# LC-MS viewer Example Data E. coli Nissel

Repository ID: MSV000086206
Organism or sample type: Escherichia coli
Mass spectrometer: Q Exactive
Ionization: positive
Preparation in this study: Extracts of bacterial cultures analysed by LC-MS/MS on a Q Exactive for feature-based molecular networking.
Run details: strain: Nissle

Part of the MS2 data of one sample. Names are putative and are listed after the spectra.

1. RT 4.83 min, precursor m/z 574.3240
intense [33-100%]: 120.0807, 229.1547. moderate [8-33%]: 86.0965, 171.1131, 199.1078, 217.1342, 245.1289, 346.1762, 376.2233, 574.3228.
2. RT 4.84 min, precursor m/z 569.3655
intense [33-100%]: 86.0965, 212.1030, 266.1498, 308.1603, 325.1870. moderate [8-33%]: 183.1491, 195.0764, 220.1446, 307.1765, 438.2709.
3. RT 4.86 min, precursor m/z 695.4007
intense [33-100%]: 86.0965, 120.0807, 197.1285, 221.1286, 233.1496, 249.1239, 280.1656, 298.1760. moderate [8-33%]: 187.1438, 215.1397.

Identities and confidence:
1 (574.3240): C29H44N5O7+; most likely C29H43N5O7 as [M+H]+. No structure assigned.
Annotated peaks: 86.0965 C5H12N+; 120.0807 C8H10N+; 171.1131 C8H15N2O2+; 199.1078 C9H15N2O3+; 217.1342 C13H17N2O+; 229.1547 C11H21N2O3+; 245.1289 C14H17N2O2+; 346.1762 C18H24N3O4+; 376.2233 C20H30N3O4+ loss of C9H14N2O3; 574.3228 precursor
2 (569.3655): C27H49N6O7+; most likely C27H48N6O7 as [M+H]+. No structure assigned.
Annotated peaks: 86.0965 C5H12N+; 183.1491 C10H19N2O+; 195.0764 C9H11N2O3+; 212.1030 C9H14N3O3+; 220.1446 C12H18N3O+; 266.1498 C13H20N3O3+; 308.1603 C15H22N3O4+; 325.1870 C15H25N4O4+; 438.2709 C21H36N5O5+ loss of C6H13NO2
3 (695.4007): C33H55N6O10+; most likely C33H54N6O10 as [M+H]+. No structure assigned.
Annotated peaks: 86.0965 C5H12N+; 120.0807 C8H10N+; 187.1438 C9H19N2O2+; 197.1285 C10H17N2O2+; 215.1397 C10H19N2O3+; 221.1286 C12H17N2O2+; 233.1496 C10H21N2O4+; 249.1239 C13H17N2O3+; 280.1656 C14H22N3O3+; 298.1760 C14H24N3O4+
